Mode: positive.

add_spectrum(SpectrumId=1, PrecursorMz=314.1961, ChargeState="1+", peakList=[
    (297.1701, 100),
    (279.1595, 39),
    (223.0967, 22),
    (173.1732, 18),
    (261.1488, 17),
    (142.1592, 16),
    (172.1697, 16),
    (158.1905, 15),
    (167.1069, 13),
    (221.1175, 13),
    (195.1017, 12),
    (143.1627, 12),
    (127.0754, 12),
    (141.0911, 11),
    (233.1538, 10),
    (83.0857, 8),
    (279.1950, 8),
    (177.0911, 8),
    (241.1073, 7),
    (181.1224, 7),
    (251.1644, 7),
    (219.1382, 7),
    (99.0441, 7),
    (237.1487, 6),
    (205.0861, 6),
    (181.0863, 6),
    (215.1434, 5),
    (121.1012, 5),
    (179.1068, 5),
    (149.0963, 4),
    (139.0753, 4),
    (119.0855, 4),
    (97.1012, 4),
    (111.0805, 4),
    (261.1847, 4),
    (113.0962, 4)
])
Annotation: Ion C16H28NO5+, likely [M+NH4]+ of C16H24O5; structure open. Retention 540 s.
Possible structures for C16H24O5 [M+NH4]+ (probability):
  CC1CC(C)C2C(C)C(=O)OC3OC4(C)CCC1C32OO4: 7%
  Pestalotheol F, CC1(C)CC(=O)C2=C(CC3CC(C(C)(C)O)OC3C2O)O1: 5%
  CC1CC2C(C)C(=O)OC3OC4(C)CCC(C1C)C32OO4: 4%
  3,4-dimethyl-5-carboxybutyl-2-furanpentanoic acid, Cc1c(CCCCC(=O)O)oc(CCCCC(=O)O)c1C: 4%
  something else: 80%
Fragment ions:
  297.1701 = C16H25O5+ loss of NH3
  279.1595 = C16H23O4+ loss of H2O + NH3
  261.1488 = C16H21O3+ loss of 2 H2O + NH3
  251.1644 = C15H23O3+ loss of CH5NO2
  241.1073 = C12H17O5+ loss of C4H11N
  237.1487 = C14H21O3+ loss of C2H7NO2
  233.1538 = C15H21O2+ loss of CH7NO3
  221.1175 = C13H17O3+ loss of C3H11NO2
  219.1382 = C14H19O2+ loss of C2H9NO3
  215.1434 = C15H19O+ loss of CH9NO4
  195.1017 = C11H15O3+
  181.1224 = C11H17O2+
  181.0863 = C10H13O3+
  179.1068 = C11H15O2+
  172.1697 = C10H22NO+
  167.1069 = C10H15O2+
  158.1905 = C10H24N+
  149.0963 = C10H13O+
  141.0911 = C8H13O2+
  139.0753 = C8H11O2+
  127.0754 = C7H11O2+
  121.1012 = C9H13+
  119.0855 = C9H11+
  111.0805 = C7H11O+
  99.0441 = C5H7O2+
  97.1012 = C7H13+
  83.0857 = C6H11+

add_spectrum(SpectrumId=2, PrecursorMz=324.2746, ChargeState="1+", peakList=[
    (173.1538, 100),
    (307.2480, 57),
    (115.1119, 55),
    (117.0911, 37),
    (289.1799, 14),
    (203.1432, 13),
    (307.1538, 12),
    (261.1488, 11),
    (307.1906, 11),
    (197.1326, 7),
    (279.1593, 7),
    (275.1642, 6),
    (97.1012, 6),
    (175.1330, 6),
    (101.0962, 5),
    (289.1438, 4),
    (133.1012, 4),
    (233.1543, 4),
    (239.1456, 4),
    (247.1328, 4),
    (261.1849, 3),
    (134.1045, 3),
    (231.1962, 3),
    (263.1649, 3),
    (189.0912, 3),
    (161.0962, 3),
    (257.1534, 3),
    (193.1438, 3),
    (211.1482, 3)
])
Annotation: Ion C16H38NO5+, likely [M+NH4]+ of C16H34O5; structure open. Likely class: Organooxygen compounds. Retention 541 s.
Possible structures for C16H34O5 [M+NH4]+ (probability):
  CCCCOCC(C)OCC(C)OCC(C)OCC(C)O: 45%
  3-[3-[3-(3-butoxypropoxy)propoxy]propoxy]propan-1-ol, CCCCOCCCOCCCOCCCOCCCO: 16%
  2-[2-[2-(2-butoxypropoxy)propoxy]propoxy]propan-1-ol, CCCCOC(C)COC(C)COC(C)COC(C)CO: 4%
  something else: 35%
Fragment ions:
  307.2480 = C16H35O5+ loss of NH3
  175.1330 = C9H19O3+
  173.1538 = C10H21O2+
  133.1012 = C10H13+
  117.0911 = C6H13O2+
  115.1119 = C7H15O+
  101.0962 = C6H13O+
  97.1012 = C7H13+

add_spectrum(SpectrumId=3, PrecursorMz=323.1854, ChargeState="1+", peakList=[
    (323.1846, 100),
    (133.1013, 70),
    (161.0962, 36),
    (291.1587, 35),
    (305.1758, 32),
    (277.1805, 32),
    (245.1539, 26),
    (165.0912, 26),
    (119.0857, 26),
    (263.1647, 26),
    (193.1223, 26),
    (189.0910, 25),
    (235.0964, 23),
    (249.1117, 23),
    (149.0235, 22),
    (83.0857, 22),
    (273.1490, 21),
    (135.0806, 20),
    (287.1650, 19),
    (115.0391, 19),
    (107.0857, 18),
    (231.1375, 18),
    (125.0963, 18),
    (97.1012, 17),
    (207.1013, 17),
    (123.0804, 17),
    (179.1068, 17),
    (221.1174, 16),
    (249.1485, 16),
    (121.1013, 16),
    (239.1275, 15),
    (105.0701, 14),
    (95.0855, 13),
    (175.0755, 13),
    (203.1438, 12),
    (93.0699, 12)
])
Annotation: The ion is C18H27O5+. Retention 541 s.
Fragment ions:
  323.1846 = precursor
  305.1758 = C18H25O4+ loss of H2O
  291.1587 = C17H23O4+ loss of CH4O
  287.1650 = C18H23O3+ loss of 2 H2O
  277.1805 = C17H25O3+ loss of CH2O2
  273.1490 = C17H21O3+ loss of CH6O2
  263.1647 = C16H23O3+ loss of C2H4O2
  249.1485 = C15H21O3+ loss of C3H6O2
  249.1117 = C14H17O4+ loss of C4H10O
  245.1539 = C16H21O2+ loss of C2H6O3
  239.1275 = C13H19O4+ loss of C5H8O
  235.0964 = C13H15O4+ loss of C5H12O
  231.1375 = C15H19O2+ loss of C3H8O3
  221.1174 = C13H17O3+
  207.1013 = C12H15O3+
  203.1438 = C14H19O+
  193.1223 = C12H17O2+
  189.0910 = C12H13O2+
  179.1068 = C11H15O2+
  175.0755 = C11H11O2+
  165.0912 = C10H13O2+
  161.0962 = C11H13O+
  149.0235 = C8H5O3+
  135.0806 = C9H11O+
  133.1013 = C10H13+
  125.0963 = C8H13O+
  123.0804 = C8H11O+
  121.1013 = C9H13+
  119.0857 = C9H11+
  115.0391 = C5H7O3+
  107.0857 = C8H11+
  105.0701 = C8H9+
  97.1012 = C7H13+
  95.0855 = C7H11+
  93.0699 = C7H9+
  83.0857 = C6H11+

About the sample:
Source given for the study: Ocean Environmental Samples
Acquired on: Q Exactive
Study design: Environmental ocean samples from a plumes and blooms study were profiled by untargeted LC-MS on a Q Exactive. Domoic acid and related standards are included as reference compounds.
Sample metadata: method: Q Exactive LC-MS
Study: 220420 PlumesBlooms EnvMetabOrbi
Accession: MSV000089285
